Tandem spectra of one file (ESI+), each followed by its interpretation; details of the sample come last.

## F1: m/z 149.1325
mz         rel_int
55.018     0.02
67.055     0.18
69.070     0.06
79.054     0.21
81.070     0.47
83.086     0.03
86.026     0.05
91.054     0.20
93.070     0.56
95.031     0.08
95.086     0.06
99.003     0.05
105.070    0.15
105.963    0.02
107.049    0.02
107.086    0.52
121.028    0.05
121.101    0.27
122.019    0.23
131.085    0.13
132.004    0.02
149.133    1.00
Composition C11H17+; not identified further. Confidence 1.00. It comes off at 3.8 min.
Fragment ions: m/z 67.055 C5H7+; m/z 69.070 C5H9+; m/z 79.054 C6H7+; m/z 81.070 C6H9+; m/z 83.086 C6H11+; m/z 91.054 C7H7+; m/z 93.070 C7H9+; m/z 95.086 C7H11+; m/z 105.070 C8H9+; m/z 107.086 C8H11+; m/z 149.133 C11H17+ (precursor)

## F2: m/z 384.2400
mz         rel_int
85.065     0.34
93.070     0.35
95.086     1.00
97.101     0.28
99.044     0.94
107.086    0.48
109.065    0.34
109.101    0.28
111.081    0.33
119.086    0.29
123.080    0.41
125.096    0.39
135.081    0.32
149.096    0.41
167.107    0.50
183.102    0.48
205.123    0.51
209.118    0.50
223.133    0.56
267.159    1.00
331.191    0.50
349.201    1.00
Likely formula C20H30O6 ([M+NH4]+, ion C20H34NO6+). Confidence 0.93. It comes off at 3.9 min.
Fragment ions: m/z 85.065 C5H9O+; m/z 93.070 C7H9+; m/z 95.086 C7H11+; m/z 97.101 C7H13+; m/z 99.044 C5H7O2+; m/z 107.086 C8H11+; m/z 109.065 C7H9O+; m/z 109.101 C8H13+; m/z 111.081 C7H11O+; m/z 119.086 C9H11+; m/z 135.081 C9H11O+; m/z 149.096 C10H13O+; m/z 167.107 C10H15O2+; m/z 183.102 C10H15O3+; m/z 205.123 C13H17O2+; m/z 209.118 C12H17O3+; m/z 223.133 C13H19O3+; m/z 267.159 C15H23O4+; m/z 331.191 C20H27O4+; m/z 349.201 C20H29O5+

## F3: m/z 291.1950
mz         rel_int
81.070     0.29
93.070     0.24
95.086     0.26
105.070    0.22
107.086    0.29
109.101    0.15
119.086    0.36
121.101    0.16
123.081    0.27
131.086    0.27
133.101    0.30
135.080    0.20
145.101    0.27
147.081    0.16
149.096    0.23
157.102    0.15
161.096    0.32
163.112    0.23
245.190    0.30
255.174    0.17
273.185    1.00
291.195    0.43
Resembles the [M+H-2H2O]+ spectrum of FA 18:2;O3 (m/z 293.2111); the precursor differs by -H2. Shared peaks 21, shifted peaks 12. Ion formula C18H27O3+. Treat the relationship as a lead only. It comes off at 3.9 min.
Fragment ions: m/z 81.070 C6H9+; m/z 93.070 C7H9+; m/z 95.086 C7H11+; m/z 105.070 C8H9+; m/z 107.086 C8H11+; m/z 109.101 C8H13+; m/z 119.086 C9H11+; m/z 131.086 C10H11+; m/z 135.080 C9H11O+; m/z 145.101 C11H13+; m/z 147.081 C10H11O+; m/z 149.096 C10H13O+; m/z 157.102 C12H13+; m/z 161.096 C11H13O+; m/z 163.112 C11H15O+; m/z 245.190 C17H25O+; m/z 255.174 C18H23O+; m/z 273.185 C18H25O2+; m/z 291.195 C18H27O3+ (precursor)

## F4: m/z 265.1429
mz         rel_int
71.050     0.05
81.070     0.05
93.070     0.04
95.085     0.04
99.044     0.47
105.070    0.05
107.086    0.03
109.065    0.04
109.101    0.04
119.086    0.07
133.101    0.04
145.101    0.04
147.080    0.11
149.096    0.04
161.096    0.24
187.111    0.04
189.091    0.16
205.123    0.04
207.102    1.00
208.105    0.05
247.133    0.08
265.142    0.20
Composition C15H21O4+; not identified further. Confidence 1.00. It comes off at 3.9 min.
Fragment ions: m/z 71.050 C4H7O+; m/z 81.070 C6H9+; m/z 93.070 C7H9+; m/z 95.085 C7H11+; m/z 99.044 C5H7O2+; m/z 105.070 C8H9+; m/z 119.086 C9H11+; m/z 147.080 C10H11O+; m/z 149.096 C10H13O+; m/z 161.096 C11H13O+; m/z 189.091 C12H13O2+; m/z 205.123 C13H17O2+; m/z 207.102 C12H15O3+; m/z 247.133 C15H19O3+; m/z 265.142 C15H21O4+ (precursor)

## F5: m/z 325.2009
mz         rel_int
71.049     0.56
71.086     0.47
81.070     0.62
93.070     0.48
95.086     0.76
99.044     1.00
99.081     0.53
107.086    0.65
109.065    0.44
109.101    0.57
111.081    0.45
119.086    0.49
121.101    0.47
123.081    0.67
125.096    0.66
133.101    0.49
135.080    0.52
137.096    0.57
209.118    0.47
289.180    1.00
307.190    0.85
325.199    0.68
Composition C18H29O5+; not identified further. Confidence 1.00. It comes off at 3.9 min.
Fragment ions: m/z 71.049 C4H7O+; m/z 71.086 C5H11+; m/z 81.070 C6H9+; m/z 93.070 C7H9+; m/z 95.086 C7H11+; m/z 99.044 C5H7O2+; m/z 99.081 C6H11O+; m/z 107.086 C8H11+; m/z 109.065 C7H9O+; m/z 109.101 C8H13+; m/z 111.081 C7H11O+; m/z 119.086 C9H11+; m/z 135.080 C9H11O+; m/z 137.096 C9H13O+; m/z 209.118 C12H17O3+; m/z 289.180 C18H25O3+; m/z 307.190 C18H27O4+; m/z 325.199 C18H29O5+ (precursor)

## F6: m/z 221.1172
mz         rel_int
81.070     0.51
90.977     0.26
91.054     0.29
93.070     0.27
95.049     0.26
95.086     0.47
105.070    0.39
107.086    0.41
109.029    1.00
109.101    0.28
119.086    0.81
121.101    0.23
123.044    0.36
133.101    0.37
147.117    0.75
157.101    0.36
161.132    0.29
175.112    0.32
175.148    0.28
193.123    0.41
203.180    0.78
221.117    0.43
Composition C13H17O3+; not identified further. Confidence 1.00. It comes off at 3.9 min.
Possible structures for C13H18O4 [M+H-H2O]+ (probability): 8-(5-formylfuran-2-yl)octanoic acid, O=Cc1ccc(CCCCCCCC(=O)O)o1 (0.37); other (0.63)
Fragment ions: m/z 81.070 C6H9+; m/z 91.054 C7H7+; m/z 93.070 C7H9+; m/z 95.049 C6H7O+; m/z 95.086 C7H11+; m/z 105.070 C8H9+; m/z 107.086 C8H11+; m/z 109.029 C6H5O2+; m/z 109.101 C8H13+; m/z 119.086 C9H11+; m/z 123.044 C7H7O2+; m/z 147.117 C11H15+; m/z 157.101 C12H13+; m/z 175.112 C12H15O+; m/z 193.123 C12H17O2+; m/z 221.117 C13H17O3+ (precursor)

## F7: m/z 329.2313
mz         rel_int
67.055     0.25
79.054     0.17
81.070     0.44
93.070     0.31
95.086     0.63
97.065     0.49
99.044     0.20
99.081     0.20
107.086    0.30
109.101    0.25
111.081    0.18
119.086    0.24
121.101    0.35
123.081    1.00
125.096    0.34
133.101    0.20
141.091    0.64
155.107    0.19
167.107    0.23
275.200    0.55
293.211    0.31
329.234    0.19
Composition C18H33O5+; not identified further. Confidence 1.00. It comes off at 3.9 min.
Fragment ions: m/z 67.055 C5H7+; m/z 79.054 C6H7+; m/z 81.070 C6H9+; m/z 93.070 C7H9+; m/z 95.086 C7H11+; m/z 97.065 C6H9O+; m/z 99.044 C5H7O2+; m/z 99.081 C6H11O+; m/z 107.086 C8H11+; m/z 109.101 C8H13+; m/z 111.081 C7H11O+; m/z 119.086 C9H11+; m/z 141.091 C8H13O2+; m/z 155.107 C9H15O2+; m/z 167.107 C10H15O2+; m/z 275.200 C18H27O2+; m/z 293.211 C18H29O3+; m/z 329.234 C18H33O5+ (precursor)

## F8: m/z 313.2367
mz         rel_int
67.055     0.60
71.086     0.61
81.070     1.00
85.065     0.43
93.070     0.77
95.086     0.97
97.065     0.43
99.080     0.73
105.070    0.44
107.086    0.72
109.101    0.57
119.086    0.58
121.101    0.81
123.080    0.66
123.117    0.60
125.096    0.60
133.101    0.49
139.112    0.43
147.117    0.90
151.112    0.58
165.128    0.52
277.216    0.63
Composition C18H33O4+; not identified further. Confidence 1.00. It comes off at 3.9 min.
Fragment ions: m/z 67.055 C5H7+; m/z 71.086 C5H11+; m/z 81.070 C6H9+; m/z 85.065 C5H9O+; m/z 93.070 C7H9+; m/z 95.086 C7H11+; m/z 97.065 C6H9O+; m/z 99.080 C6H11O+; m/z 105.070 C8H9+; m/z 107.086 C8H11+; m/z 109.101 C8H13+; m/z 119.086 C9H11+; m/z 123.117 C9H15+; m/z 139.112 C9H15O+; m/z 147.117 C11H15+; m/z 151.112 C10H15O+; m/z 165.128 C11H17O+; m/z 277.216 C18H29O2+

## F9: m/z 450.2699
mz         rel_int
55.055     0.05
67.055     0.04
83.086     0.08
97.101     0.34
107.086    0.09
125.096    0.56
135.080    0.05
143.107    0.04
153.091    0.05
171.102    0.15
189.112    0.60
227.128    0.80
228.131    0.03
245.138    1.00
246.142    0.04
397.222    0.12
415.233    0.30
Best ion formula, uncertain: C21H40NO9+. It comes off at 3.9 min.
Fragment ions: m/z 55.055 C4H7+; m/z 83.086 C6H11+; m/z 97.101 C7H13+; m/z 107.086 C8H11+; m/z 135.080 C9H11O+; m/z 153.091 C9H13O2+; m/z 171.102 C9H15O3+; m/z 189.112 C9H17O4+; m/z 227.128 C12H19O4+; m/z 245.138 C12H21O5+; m/z 397.222 C21H33O7+; m/z 415.233 C21H35O8+

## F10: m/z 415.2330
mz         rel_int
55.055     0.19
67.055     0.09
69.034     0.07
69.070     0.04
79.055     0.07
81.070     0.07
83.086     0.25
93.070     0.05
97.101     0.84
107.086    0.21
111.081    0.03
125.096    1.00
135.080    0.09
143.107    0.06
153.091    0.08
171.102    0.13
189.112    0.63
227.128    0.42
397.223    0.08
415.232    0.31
Composition C21H35O8+; not identified further. Confidence 0.94. It comes off at 3.9 min.
Fragment ions: m/z 55.055 C4H7+; m/z 67.055 C5H7+; m/z 69.034 C4H5O+; m/z 69.070 C5H9+; m/z 79.055 C6H7+; m/z 81.070 C6H9+; m/z 83.086 C6H11+; m/z 93.070 C7H9+; m/z 97.101 C7H13+; m/z 107.086 C8H11+; m/z 135.080 C9H11O+; m/z 143.107 C8H15O2+; m/z 153.091 C9H13O2+; m/z 171.102 C9H15O3+; m/z 189.112 C9H17O4+; m/z 227.128 C12H19O4+; m/z 397.223 C21H33O7+; m/z 415.232 C21H35O8+ (precursor)

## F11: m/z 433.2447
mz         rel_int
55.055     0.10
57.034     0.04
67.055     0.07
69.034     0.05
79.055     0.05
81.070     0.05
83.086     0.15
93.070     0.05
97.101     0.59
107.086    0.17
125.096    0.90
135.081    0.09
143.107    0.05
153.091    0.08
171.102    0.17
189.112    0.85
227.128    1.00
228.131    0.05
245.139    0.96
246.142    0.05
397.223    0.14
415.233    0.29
Best ion formula, uncertain: C21H37O9+. It comes off at 4.0 min.
Fragment ions: m/z 55.055 C4H7+; m/z 67.055 C5H7+; m/z 69.034 C4H5O+; m/z 79.055 C6H7+; m/z 81.070 C6H9+; m/z 83.086 C6H11+; m/z 93.070 C7H9+; m/z 97.101 C7H13+; m/z 107.086 C8H11+; m/z 135.081 C9H11O+; m/z 143.107 C8H15O2+; m/z 153.091 C9H13O2+; m/z 171.102 C9H15O3+; m/z 189.112 C9H17O4+; m/z 227.128 C12H19O4+; m/z 245.139 C12H21O5+; m/z 397.223 C21H33O7+; m/z 415.233 C21H35O8+

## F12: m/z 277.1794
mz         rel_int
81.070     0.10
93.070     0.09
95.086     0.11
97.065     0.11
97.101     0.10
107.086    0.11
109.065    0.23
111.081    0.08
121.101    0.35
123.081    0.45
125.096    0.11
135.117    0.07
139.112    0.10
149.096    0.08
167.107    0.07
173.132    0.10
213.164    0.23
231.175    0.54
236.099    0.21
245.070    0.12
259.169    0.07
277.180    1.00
Composition C17H25O3+; not identified further. Confidence 1.00. It comes off at 4.0 min.
Fragment ions: m/z 81.070 C6H9+; m/z 93.070 C7H9+; m/z 95.086 C7H11+; m/z 97.065 C6H9O+; m/z 97.101 C7H13+; m/z 107.086 C8H11+; m/z 109.065 C7H9O+; m/z 111.081 C7H11O+; m/z 135.117 C10H15+; m/z 139.112 C9H15O+; m/z 149.096 C10H13O+; m/z 167.107 C10H15O2+; m/z 173.132 C13H17+; m/z 213.164 C16H21+; m/z 231.175 C16H23O+; m/z 259.169 C17H23O2+; m/z 277.180 C17H25O3+ (precursor)

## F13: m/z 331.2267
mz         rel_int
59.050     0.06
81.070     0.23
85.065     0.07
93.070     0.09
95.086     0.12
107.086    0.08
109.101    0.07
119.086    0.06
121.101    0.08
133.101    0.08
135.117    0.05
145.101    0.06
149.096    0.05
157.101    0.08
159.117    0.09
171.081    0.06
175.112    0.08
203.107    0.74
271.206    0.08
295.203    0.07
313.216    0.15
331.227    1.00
Composition C21H31O3+; not identified further. Confidence 1.00. It comes off at 4.0 min.
Fragment ions: m/z 59.050 C3H7O+; m/z 81.070 C6H9+; m/z 85.065 C5H9O+; m/z 93.070 C7H9+; m/z 95.086 C7H11+; m/z 107.086 C8H11+; m/z 109.101 C8H13+; m/z 119.086 C9H11+; m/z 135.117 C10H15+; m/z 145.101 C11H13+; m/z 149.096 C10H13O+; m/z 157.101 C12H13+; m/z 159.117 C12H15+; m/z 171.081 C12H11O+; m/z 175.112 C12H15O+; m/z 203.107 C13H15O2+; m/z 271.206 C19H27O+; m/z 313.216 C21H29O2+; m/z 331.227 C21H31O3+ (precursor)

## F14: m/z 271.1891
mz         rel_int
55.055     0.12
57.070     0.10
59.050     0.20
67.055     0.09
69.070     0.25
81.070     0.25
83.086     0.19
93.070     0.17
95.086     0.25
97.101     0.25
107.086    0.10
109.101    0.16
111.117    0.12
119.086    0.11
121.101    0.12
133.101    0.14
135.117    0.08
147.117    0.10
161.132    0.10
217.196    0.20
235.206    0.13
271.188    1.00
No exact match. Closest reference: Nephrosteranic acid, CCCCCCCCCCCC1OC(=O)C(C)C1C(=O)O ([M+H]+ 299.2217), shifted by -28.0313 (-C2H4). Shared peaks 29, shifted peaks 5. Likely C15H26O4, observed as [M+H]+. Probably C2H4 fewer (chain two carbons shorter); the site is not known. The link is tentative. It comes off at 4.0 min.
Fragment ions: m/z 55.055 C4H7+; m/z 57.070 C4H9+; m/z 67.055 C5H7+; m/z 69.070 C5H9+; m/z 81.070 C6H9+; m/z 83.086 C6H11+; m/z 93.070 C7H9+; m/z 95.086 C7H11+; m/z 97.101 C7H13+; m/z 107.086 C8H11+; m/z 109.101 C8H13+; m/z 119.086 C9H11+; m/z 135.117 C10H15+; m/z 147.117 C11H15+; m/z 161.132 C12H17+; m/z 271.188 C15H27O4+ (precursor)

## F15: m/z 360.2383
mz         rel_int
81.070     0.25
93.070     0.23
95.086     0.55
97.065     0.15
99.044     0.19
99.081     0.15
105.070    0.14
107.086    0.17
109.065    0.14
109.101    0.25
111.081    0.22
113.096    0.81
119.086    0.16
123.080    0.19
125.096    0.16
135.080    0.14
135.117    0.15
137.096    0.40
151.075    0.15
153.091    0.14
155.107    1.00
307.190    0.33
Likely formula C18H30O6 ([M+NH4]+, ion C18H34NO6+). Confidence 0.97. It comes off at 4.0 min.
Fragment ions: m/z 81.070 C6H9+; m/z 93.070 C7H9+; m/z 95.086 C7H11+; m/z 97.065 C6H9O+; m/z 99.044 C5H7O2+; m/z 99.081 C6H11O+; m/z 105.070 C8H9+; m/z 107.086 C8H11+; m/z 109.065 C7H9O+; m/z 109.101 C8H13+; m/z 111.081 C7H11O+; m/z 113.096 C7H13O+; m/z 119.086 C9H11+; m/z 135.080 C9H11O+; m/z 135.117 C10H15+; m/z 137.096 C9H13O+; m/z 151.075 C9H11O2+; m/z 153.091 C9H13O2+; m/z 155.107 C9H15O2+; m/z 307.190 C18H27O4+

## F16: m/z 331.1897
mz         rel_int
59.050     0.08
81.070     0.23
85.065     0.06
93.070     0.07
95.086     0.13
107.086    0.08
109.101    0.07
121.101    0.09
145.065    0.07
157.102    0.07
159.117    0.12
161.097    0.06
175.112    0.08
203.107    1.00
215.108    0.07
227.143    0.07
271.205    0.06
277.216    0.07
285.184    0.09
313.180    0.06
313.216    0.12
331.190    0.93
Composition C20H27O4+; not identified further. Likely class: Prenol lipids. Confidence 1.00. It comes off at 4.0 min.
Fragment ions: m/z 59.050 C3H7O+; m/z 81.070 C6H9+; m/z 85.065 C5H9O+; m/z 93.070 C7H9+; m/z 95.086 C7H11+; m/z 107.086 C8H11+; m/z 109.101 C8H13+; m/z 145.065 C10H9O+; m/z 157.102 C12H13+; m/z 159.117 C12H15+; m/z 161.097 C11H13O+; m/z 175.112 C12H15O+; m/z 203.107 C13H15O2+; m/z 215.108 C14H15O2+; m/z 227.143 C16H19O+; m/z 285.184 C19H25O2+; m/z 313.180 C20H25O3+; m/z 331.190 C20H27O4+ (precursor)

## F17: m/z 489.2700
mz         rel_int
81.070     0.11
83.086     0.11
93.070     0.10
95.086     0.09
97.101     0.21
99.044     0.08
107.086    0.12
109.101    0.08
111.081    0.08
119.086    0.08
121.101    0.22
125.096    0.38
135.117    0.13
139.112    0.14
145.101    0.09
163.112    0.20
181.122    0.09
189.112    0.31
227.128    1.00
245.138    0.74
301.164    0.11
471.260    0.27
Composition C24H41O10+; not identified further. Confidence 0.98. It comes off at 4.0 min.
Fragment ions: m/z 81.070 C6H9+; m/z 83.086 C6H11+; m/z 93.070 C7H9+; m/z 95.086 C7H11+; m/z 97.101 C7H13+; m/z 99.044 C5H7O2+; m/z 107.086 C8H11+; m/z 109.101 C8H13+; m/z 111.081 C7H11O+; m/z 119.086 C9H11+; m/z 135.117 C10H15+; m/z 139.112 C9H15O+; m/z 145.101 C11H13+; m/z 163.112 C11H15O+; m/z 181.122 C11H17O2+; m/z 189.112 C9H17O4+; m/z 227.128 C12H19O4+; m/z 245.138 C12H21O5+; m/z 301.164 C15H25O6+; m/z 471.260 C24H39O9+

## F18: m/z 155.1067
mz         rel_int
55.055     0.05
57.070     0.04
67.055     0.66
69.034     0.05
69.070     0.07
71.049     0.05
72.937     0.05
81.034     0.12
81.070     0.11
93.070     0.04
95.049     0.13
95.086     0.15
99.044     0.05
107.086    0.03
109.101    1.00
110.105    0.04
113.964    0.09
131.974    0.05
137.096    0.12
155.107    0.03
Composition C9H15O2+; not identified further. Confidence 1.00. It comes off at 4.0 min.
Fragment ions: m/z 55.055 C4H7+; m/z 67.055 C5H7+; m/z 69.034 C4H5O+; m/z 69.070 C5H9+; m/z 71.049 C4H7O+; m/z 81.034 C5H5O+; m/z 81.070 C6H9+; m/z 93.070 C7H9+; m/z 95.049 C6H7O+; m/z 95.086 C7H11+; m/z 99.044 C5H7O2+; m/z 109.101 C8H13+; m/z 137.096 C9H13O+; m/z 155.107 C9H15O2+ (precursor)

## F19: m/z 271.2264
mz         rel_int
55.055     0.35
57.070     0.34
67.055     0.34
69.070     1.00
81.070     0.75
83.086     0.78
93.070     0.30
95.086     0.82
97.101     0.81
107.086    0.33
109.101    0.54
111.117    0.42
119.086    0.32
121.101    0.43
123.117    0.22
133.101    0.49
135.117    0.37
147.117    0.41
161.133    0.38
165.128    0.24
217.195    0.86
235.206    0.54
Level 3: related to the [M+H]+ ion of 16-hydroxypalmitic acid, O=C(O)CCCCCCCCCCCCCCCO, with -H2 (-2.0157 Da). 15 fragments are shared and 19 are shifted. Likely C16H30O3, observed as [M+H]+. Probably two fewer hydrogens (one more ring or double bond); the site is not known. The link is tentative. It comes off at 4.0 min.
Fragment ions: m/z 55.055 C4H7+; m/z 57.070 C4H9+; m/z 67.055 C5H7+; m/z 69.070 C5H9+; m/z 81.070 C6H9+; m/z 83.086 C6H11+; m/z 93.070 C7H9+; m/z 95.086 C7H11+; m/z 97.101 C7H13+; m/z 107.086 C8H11+; m/z 109.101 C8H13+; m/z 111.117 C8H15+; m/z 119.086 C9H11+; m/z 123.117 C9H15+; m/z 135.117 C10H15+; m/z 147.117 C11H15+; m/z 217.195 C16H25+; m/z 235.206 C16H27O+

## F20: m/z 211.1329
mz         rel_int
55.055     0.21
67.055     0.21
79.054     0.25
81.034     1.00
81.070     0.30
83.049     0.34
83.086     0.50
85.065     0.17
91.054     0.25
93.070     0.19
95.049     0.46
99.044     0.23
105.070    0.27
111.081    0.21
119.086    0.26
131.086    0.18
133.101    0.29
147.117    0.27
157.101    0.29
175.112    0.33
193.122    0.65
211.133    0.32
Composition C12H19O3+; not identified further. Confidence 1.00. It comes off at 4.0 min.
Fragment ions: m/z 55.055 C4H7+; m/z 67.055 C5H7+; m/z 79.054 C6H7+; m/z 81.034 C5H5O+; m/z 81.070 C6H9+; m/z 83.049 C5H7O+; m/z 83.086 C6H11+; m/z 85.065 C5H9O+; m/z 91.054 C7H7+; m/z 93.070 C7H9+; m/z 95.049 C6H7O+; m/z 99.044 C5H7O2+; m/z 105.070 C8H9+; m/z 111.081 C7H11O+; m/z 119.086 C9H11+; m/z 131.086 C10H11+; m/z 147.117 C11H15+; m/z 157.101 C12H13+; m/z 175.112 C12H15O+; m/z 193.122 C12H17O2+; m/z 211.133 C12H19O3+ (precursor)

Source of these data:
Source: Homo sapiens
MS platform: Q Exactive
Preparation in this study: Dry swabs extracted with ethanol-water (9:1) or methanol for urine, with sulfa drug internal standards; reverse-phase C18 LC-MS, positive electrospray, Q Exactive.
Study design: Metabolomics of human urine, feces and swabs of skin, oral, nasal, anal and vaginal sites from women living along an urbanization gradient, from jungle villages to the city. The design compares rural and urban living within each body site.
Extract: ethanol-water (9:1)
Material: vagina
Method: C18 positive ESI, Q Exactive
Clinical group: healthy
Data set: Amerindians UrbanizationGradient
Keywords: feces, urine, skin, urban
